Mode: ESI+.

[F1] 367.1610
{245.1019, 1.00} [C11H17O6+]  {145.0488, 0.49} [C6H9O4+]  {263.1137, 0.26} [C11H19O7+]  {101.0609, 0.20} [C5H9O2+]  {119.0719, 0.17}  {85.0290, 0.16} [C4H5O2+]
{127.0390, 0.14} [C6H7O3+]  {83.0494, 0.11} [C5H7O+]  {97.0274, 0.10} [C5H5O2+]  {246.1051, 0.09}  {227.0865, 0.09}  {109.0300, 0.09}
{325.0553, 0.09}  {274.0400, 0.06}  {187.0595, 0.05} [C8H11O5+]  {169.0493, 0.05} [C8H9O4+]  {149.0599, 0.04} [C9H9O2+]  {173.0761, 0.04}
{205.0644, 0.04}  {146.0530, 0.04}  {365.1355, 0.04}  {81.0321, 0.03}
-> C15H27O10+; most likely C15H26O10 as [M+H]+. No structure assigned. Estimated probability 0.94. Retention 103 s.

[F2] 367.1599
{245.1020, 1.00} [C11H17O6+]  {145.0499, 0.50} [C6H9O4+]  {263.1131, 0.28} [C11H19O7+]  {101.0595, 0.22} [C5H9O2+]  {119.0694, 0.21} [C5H11O3+]  {83.0490, 0.18} [C5H7O+]
{127.0387, 0.15} [C6H7O3+]  {246.1067, 0.11}  {227.0924, 0.11}  {187.0613, 0.07} [C8H11O5+]  {97.0287, 0.05} [C5H5O2+]  {163.0598, 0.03}
{109.0283, 0.03}  {120.0734, 0.03}  {209.0814, 0.03}  {85.0272, 0.02}  {205.0719, 0.02}  {99.0448, 0.02}
-> C15H27O10+; most likely C15H26O10 as [M+H]+. No structure assigned. Estimated probability 0.97. Retention 103 s.

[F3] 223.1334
{167.0712, 1.00} [C9H11O3+]  {149.0607, 0.97} [C9H9O2+]  {205.1226, 0.57} [C13H17O2+]  {223.1319, 0.55} [precursor]  {159.1176, 0.36} [C12H15+]  {187.1113, 0.34} [C13H15O+]
{168.0744, 0.27}  {113.0204, 0.22}  {97.0638, 0.22} [C6H9O+]  {177.1288, 0.18}  {145.1043, 0.17}  {163.1151, 0.15}
{119.0850, 0.13} [C9H11+]  {145.0674, 0.13}  {123.0433, 0.12} [C7H7O2+]  {133.0663, 0.12}  {105.0677, 0.11}  {159.0811, 0.11} [C11H11O+]
{81.0712, 0.10} [C6H9+]  {81.0355, 0.10}  {163.0779, 0.09}  {147.0857, 0.09}
-> The ion is C13H19O3+. Estimated probability 1.00. Retention 111 s.

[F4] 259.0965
{259.0960, 1.00} [precursor]  {229.0503, 0.11} [C13H9O4+]  {217.0503, 0.06} [C12H9O4+]  {205.0483, 0.05} [C11H9O4+]  {189.0547, 0.04} [C11H9O3+]  {227.0711, 0.04} [C14H11O3+]
{201.0537, 0.03} [C12H9O3+]  {244.0705, 0.02}  {228.0791, 0.02}  {243.0634, 0.02} [C14H11O4+]  {213.0578, 0.01}  {199.0774, 0.01}
{143.0856, 0.01} [C11H11+]  {163.0519, 0.01}  {230.0949, 0.01}  {231.1057, 0.01}  {217.0862, 0.01} [C13H13O3+]  {173.0588, 0.01} [C11H9O2+]
{226.0740, 0.01}  {243.1018, 0.01}  {128.0622, 0.01}  {174.9733, 0.01}
-> The ion is C15H15O4+. Estimated probability 1.00. Retention 119 s.

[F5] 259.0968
{259.0962, 1.00} [precursor]  {229.0499, 0.16} [C13H9O4+]  {227.0688, 0.08} [C14H11O3+]  {205.0500, 0.07} [C11H9O4+]  {189.0540, 0.07} [C11H9O3+]  {201.0527, 0.06} [C12H9O3+]
{244.0739, 0.06}  {217.0474, 0.06} [C12H9O4+]  {217.0818, 0.03}  {213.0565, 0.02}  {203.0340, 0.02} [C11H7O4+]  {247.0842, 0.02}
{202.0263, 0.02}  {227.1022, 0.02}  {230.0559, 0.02}  {209.0527, 0.02}  {161.0564, 0.02}  {213.1008, 0.02}
{173.0613, 0.02}  {231.0697, 0.01}  {190.0530, 0.01}  {231.0970, 0.01}
-> C15H15O4+; most likely C15H14O4 as [M+H]+. No structure assigned. Estimated probability 0.87. Retention 121 s.
Chance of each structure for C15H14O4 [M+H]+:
Xanthoxyletin, COc1c2c(cc3oc(=O)ccc13)OC(C)(C)C=C2 24%
5-Methoxyseselin, COc1cc2c(c3oc(=O)ccc13)C=CC(C)(C)O2 7%
other 69%

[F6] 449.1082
{449.1076, 1.00} [precursor]  {329.0651, 0.72} [C17H13O7+]  {299.0562, 0.32} [C16H11O6+]  {431.0957, 0.25} [C21H19O10+]  {413.0887, 0.20} [C21H17O9+]  {300.0617, 0.19}
{353.0612, 0.18}  {339.0786, 0.15}  {383.0732, 0.12} [C20H15O8+]  {313.0724, 0.11} [C17H13O6+]  {311.0560, 0.08} [C17H11O6+]  {197.1158, 0.08}
{312.0564, 0.08}  {359.0722, 0.08}  {331.0641, 0.08}  {365.0815, 0.08}  {301.0725, 0.07} [C16H13O6+]  {119.0884, 0.07}
{330.0738, 0.07}  {414.0952, 0.06}  {199.1448, 0.06}  {147.0449, 0.06}
-> Formula C21H20O11, ion [M+H]+. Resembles Orientin (O=c1cc(-c2ccc(O)c(O)c2)oc2c(C3OC(CO)C(O)C(O)C3O)c(O)cc(O)c12) but not peak for peak; possibly an isomer. Retention 126 s.

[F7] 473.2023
{207.1377, 1.00} [C13H19O2+]  {225.1483, 0.94} [C13H21O3+]  {123.1160, 0.36} [C9H15+]  {145.0504, 0.23} [C6H9O4+]  {147.1161, 0.22} [C11H15+]  {127.0405, 0.14}
{189.1289, 0.14}  {85.0286, 0.14} [C4H5O2+]  {231.0524, 0.12}  {225.1124, 0.08} [C12H17O4+]  {149.0977, 0.07}  {471.1738, 0.07}
{133.1001, 0.06} [C10H13+]  {159.0297, 0.06} [C6H7O5+]  {105.0197, 0.06}  {145.1040, 0.06}  {226.1506, 0.06}  {249.0607, 0.06} [C9H13O8+]
{385.1479, 0.06} [C18H25O9+]  {208.1474, 0.05}  {179.1505, 0.05}  {473.2027, 0.05} [precursor]
-> C22H33O11+; most likely C22H32O11 as [M+H]+. No structure assigned. Estimated probability 0.92. Retention 130 s.

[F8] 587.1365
{587.1389, 1.00} [precursor]  {455.0927, 0.38} [C21H20NaO10+]  {437.0847, 0.18}  {584.1359, 0.17}  {456.1001, 0.12}  {405.0506, 0.09}
{584.6281, 0.08}  {585.1270, 0.08}  {417.0504, 0.07}  {387.0380, 0.06}  {351.0204, 0.06} [C11H11O13+]  {433.1137, 0.06}
{369.0285, 0.05}  {313.0740, 0.05}  {337.0761, 0.04}  {373.0538, 0.04}  {438.0871, 0.04}  {411.0425, 0.04}
{419.0810, 0.04}  {283.0503, 0.04}  {385.0018, 0.04}  {267.0686, 0.03}
-> C26H28NaO14+; most likely C26H28O14 as [M+Na]+. No structure assigned. Estimated probability 0.99. Retention 135 s.

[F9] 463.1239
{463.1231, 1.00} [precursor]  {343.0823, 0.33} [C18H15O7+]  {313.0713, 0.17} [C17H13O6+]  {445.1136, 0.14} [C22H21O10+]  {427.1027, 0.12} [C22H19O9+]  {328.0564, 0.09}
{367.0778, 0.07} [C20H15O7+]  {344.0849, 0.06}  {161.0582, 0.06}  {314.0757, 0.06}  {409.0867, 0.05}  {397.0917, 0.04} [C21H17O8+]
{373.0938, 0.04} [C19H17O8+]  {428.1054, 0.03}  {312.0644, 0.03}  {446.1171, 0.03}  {381.0988, 0.02} [C21H17O7+]  {218.0796, 0.02}
{327.0913, 0.02}  {410.0943, 0.02}  {301.0710, 0.02}  {325.0702, 0.02} [C18H13O6+]
-> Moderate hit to Scoparin, COc1cc(-c2cc(=O)c3c(O)cc(O)c(C4OC(CO)C(O)C(O)C4O)c3o2)ccc1O; C22H22O11 as [M+H]+. The formula is firmer than the structure. The spectrum does not separate it from Isoscoparin (COc1cc(-c2cc(=O)c3c(O)c(C4OC(CO)C(O)C(O)C4O)c(O)cc3o2)ccc1O). Retention 149 s.

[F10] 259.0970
{259.0978, 1.00} [precursor]  {229.0506, 0.16} [C13H9O4+]  {217.0500, 0.07} [C12H9O4+]  {201.0540, 0.05} [C12H9O3+]  {227.0706, 0.05} [C14H11O3+]  {243.0660, 0.05} [C14H11O4+]
{189.0544, 0.05} [C11H9O3+]  {205.0501, 0.04} [C11H9O4+]  {215.0318, 0.02} [C12H7O4+]  {206.0576, 0.02}  {155.0458, 0.01}  {217.0866, 0.01} [C13H13O3+]
{231.0969, 0.01}  {127.0349, 0.01}  {243.1046, 0.01}  {186.9932, 0.01}  {194.0509, 0.01}  {228.0779, 0.01}
{244.0731, 0.01}  {219.0116, 0.01}  {223.1393, 0.01}  {115.0536, 0.01} [C9H7+]
-> The ion is C15H15O4+. Estimated probability 1.00. Retention 152 s.

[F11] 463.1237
{343.0810, 1.00} [C18H15O7+]  {463.1239, 0.94} [precursor]  {313.0700, 0.88} [C17H13O6+]  {367.0826, 0.55} [C20H15O7+]  {445.1140, 0.31} [C22H21O10+]  {409.0924, 0.29} [C22H17O8+]
{344.0828, 0.25}  {314.0758, 0.21}  {353.1019, 0.20} [C20H17O6+]  {328.0580, 0.17}  {427.1050, 0.16} [C22H19O9+]  {301.0683, 0.15} [C16H13O6+]
{324.0635, 0.14}  {298.0484, 0.14}  {165.0173, 0.14} [C8H5O4+]  {397.0917, 0.12} [C21H17O8+]  {368.0846, 0.11}  {325.0714, 0.10} [C18H13O6+]
{339.0865, 0.10} [C19H15O6+]  {354.1072, 0.08}  {379.0787, 0.08} [C21H15O7+]  {310.0464, 0.08}
-> The ion is C22H23O11+. Class: Flavonoids. Estimated probability 1.00. Retention 153 s.

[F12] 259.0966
{259.0974, 1.00} [precursor]  {229.0499, 0.14} [C13H9O4+]  {244.0735, 0.05}  {230.0577, 0.05}  {227.0704, 0.05} [C14H11O3+]  {189.0540, 0.04} [C11H9O3+]
{201.0560, 0.03} [C12H9O3+]  {217.0492, 0.03} [C12H9O4+]  {229.0832, 0.03}  {202.0231, 0.03}  {205.0492, 0.02} [C11H9O4+]  {226.0674, 0.02}
{206.0562, 0.02}  {173.0589, 0.02} [C11H9O2+]  {145.0649, 0.02} [C10H9O+]  {203.0364, 0.02}  {228.0753, 0.02}  {227.8996, 0.01}
{231.0602, 0.01}  {183.0105, 0.01}  {161.0611, 0.01}  {80.9456, 0.01}
-> The ion is C15H15O4+. Estimated probability 1.00. Retention 154 s.

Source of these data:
Organism: Citrus sinensis
Instrument: maXis 4G
Preparation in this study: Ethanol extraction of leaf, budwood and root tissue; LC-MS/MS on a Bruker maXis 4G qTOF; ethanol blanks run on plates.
Genotype: rootstock Swingle
Health: Survivor
Strain: Hamlin scion
Setting: orchard grove
Extract: ethanol
Material: Leaf
Disease rating: 1
Dataset: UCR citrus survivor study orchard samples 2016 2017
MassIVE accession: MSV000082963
